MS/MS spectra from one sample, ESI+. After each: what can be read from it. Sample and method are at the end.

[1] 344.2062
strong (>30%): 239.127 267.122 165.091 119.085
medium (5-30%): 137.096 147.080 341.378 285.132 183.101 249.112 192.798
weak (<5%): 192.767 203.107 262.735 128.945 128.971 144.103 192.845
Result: Ion formula C17H30NO6+; adduct and structure open. Confidence 0.98. RT = 341 s.
Assigned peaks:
- 285.132 = C14H21O6+ loss of C3H9N
- 267.122 = C14H19O5+ loss of C3H11NO
- 249.112 = C14H17O4+ loss of C3H13NO2
- 239.127 = C13H19O4+
- 183.101 = C10H15O3+
- 165.091 = C10H13O2+
- 147.080 = C10H11O+
- 137.096 = C9H13O+
- 119.085 = C9H11+

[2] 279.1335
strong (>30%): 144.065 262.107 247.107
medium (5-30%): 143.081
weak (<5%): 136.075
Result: Ion formula C14H19N2O4+; adduct and structure open. Class: Carboxylic acids and derivatives. Confidence 0.98. RT = 345 s.
Assigned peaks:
- 262.107 = C14H16NO4+ loss of NH3
- 247.107 = C13H15N2O3+ loss of CH4O
- 144.065 = C6H10NO3+
- 143.081 = C6H11N2O2+

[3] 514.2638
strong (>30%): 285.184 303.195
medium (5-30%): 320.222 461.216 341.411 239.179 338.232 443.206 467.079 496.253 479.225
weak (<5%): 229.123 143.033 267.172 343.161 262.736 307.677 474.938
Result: Ion formula C25H40NO10+; adduct and structure open. Class: Organooxygen compounds. Confidence 1.00. RT = 346 s.
Assigned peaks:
- 496.253 = C25H38NO9+ loss of H2O
- 479.225 = C25H35O9+ loss of H2O + NH3
- 461.216 = C25H33O8+ loss of 2 H2O + NH3
- 443.206 = C25H31O7+ loss of H9NO3
- 338.232 = C19H32NO4+
- 320.222 = C19H30NO3+
- 303.195 = C19H27O3+
- 285.184 = C19H25O2+
- 239.179 = C18H23+

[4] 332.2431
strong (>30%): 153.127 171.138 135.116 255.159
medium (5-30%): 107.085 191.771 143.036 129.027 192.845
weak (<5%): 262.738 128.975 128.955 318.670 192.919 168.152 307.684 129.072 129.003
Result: Ion formula C17H34NO5+; adduct and structure open. Confidence 0.97. RT = 391 s.
Assigned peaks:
- 255.159 = C14H23O4+ loss of C3H11NO
- 171.138 = C10H19O2+
- 153.127 = C10H17O+
- 135.116 = C10H15+
- 107.085 = C8H11+

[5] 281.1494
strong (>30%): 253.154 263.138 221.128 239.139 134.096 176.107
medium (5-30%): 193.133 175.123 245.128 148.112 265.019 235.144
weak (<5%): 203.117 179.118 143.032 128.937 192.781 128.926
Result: C14H21N2O4+ fits the precursor and fragments; [M+H]+ of C14H20N2O4. Structure not assigned. RT = 401 s.
Assigned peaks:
- 263.138 = C14H19N2O3+ loss of H2O
- 253.154 = C13H21N2O3+ loss of CO
- 245.128 = C14H17N2O2+ loss of 2 H2O
- 239.139 = C12H19N2O3+ loss of C2H2O
- 235.144 = C13H19N2O2+ loss of CH2O2
- 221.128 = C12H17N2O2+ loss of C2H4O2
- 193.133 = C11H17N2O+ loss of C3H4O3
- 176.107 = C11H14NO+
- 175.123 = C11H15N2+
- 148.112 = C10H14N+
- 134.096 = C9H12N+

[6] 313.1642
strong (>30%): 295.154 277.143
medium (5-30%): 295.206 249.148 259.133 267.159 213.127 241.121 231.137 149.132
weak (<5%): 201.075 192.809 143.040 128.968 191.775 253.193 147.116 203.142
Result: C16H25O6+; most likely C16H24O6 as [M+H]+. No structure assigned. Confidence 0.86. RT = 408 s.
Assigned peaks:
- 295.154 = C16H23O5+ loss of H2O
- 277.143 = C16H21O4+ loss of 2 H2O
- 267.159 = C15H23O4+ loss of CH2O2
- 259.133 = C16H19O3+ loss of 3 H2O
- 249.148 = C15H21O3+ loss of CH2O2 + H2O
- 241.121 = C16H17O2+ loss of H8O4
- 231.137 = C15H19O2+ loss of CH6O4
- 213.127 = C15H17O+
- 201.075 = C9H13O5+
- 149.132 = C11H17+

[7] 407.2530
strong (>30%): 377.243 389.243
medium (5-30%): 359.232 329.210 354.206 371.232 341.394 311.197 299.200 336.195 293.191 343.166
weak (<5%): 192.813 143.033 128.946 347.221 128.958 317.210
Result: C22H35N2O5+; most likely C22H34N2O5 as [M+H]+. No structure assigned. Confidence 0.77. RT = 436 s.
Assigned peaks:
- 389.243 = C22H33N2O4+ loss of H2O
- 377.243 = C21H33N2O4+ loss of CH2O
- 371.232 = C22H31N2O3+ loss of 2 H2O
- 359.232 = C21H31N2O3+ loss of CH4O2
- 354.206 = C22H28NO3+ loss of 2 H2O + NH3
- 347.221 = C21H31O4+ loss of CH4N2O
- 336.195 = C22H26NO2+ loss of H9NO3
- 329.210 = C21H29O3+ loss of CH6N2O2
- 311.197 = C16H27N2O4+ loss of C6H8O
- 299.200 = C20H27O2+

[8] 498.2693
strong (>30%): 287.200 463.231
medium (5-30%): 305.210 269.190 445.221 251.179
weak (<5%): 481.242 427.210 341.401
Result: C25H40NO9+; most likely C25H36O9 as [M+NH4]+. No structure assigned. Class: Steroids and steroid derivatives. Confidence 0.98. RT = 460 s.
Possible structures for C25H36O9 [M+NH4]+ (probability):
- 0.31 11-Oxo-androsterone glucuronide, CC12CC(=O)C3C(CCC4CC(OC5OC(C(=O)O)C(O)C(O)C5O)CCC43C)C1CCC2=O
- 0.69 none of these
Assigned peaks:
- 463.231 = C25H35O8+ loss of H2O + NH3
- 445.221 = C25H33O7+ loss of 2 H2O + NH3
- 305.210 = C19H29O3+
- 287.200 = C19H27O2+
- 269.190 = C19H25O+
- 251.179 = C19H23+

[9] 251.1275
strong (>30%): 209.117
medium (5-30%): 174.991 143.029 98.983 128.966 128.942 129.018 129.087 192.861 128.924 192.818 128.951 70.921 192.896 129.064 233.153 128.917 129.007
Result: Ion formula C14H19O4+; adduct and structure open. Confidence 0.90. RT = 579 s.
Assigned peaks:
- 209.117 = C12H17O3+ loss of C2H2O
- 129.018 = C5H5O4+

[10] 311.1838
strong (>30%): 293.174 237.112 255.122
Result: C17H27O5+; most likely C17H26O5 as [M+H]+. No structure assigned. Confidence 0.98. RT = 581 s.
Assigned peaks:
- 293.174 = C17H25O4+ loss of H2O
- 255.122 = C13H19O5+ loss of C4H8
- 237.112 = C13H17O4+ loss of C4H10O

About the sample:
Sample origin: Homo sapiens
Acquired on: LTQ Orbitrap
Sample: treatment: bilberry (Vaccinium myrtillus) supplement; method: positive ionization, DDA, LTQ Orbitrap; material: urine; time: 24 h
Dataset: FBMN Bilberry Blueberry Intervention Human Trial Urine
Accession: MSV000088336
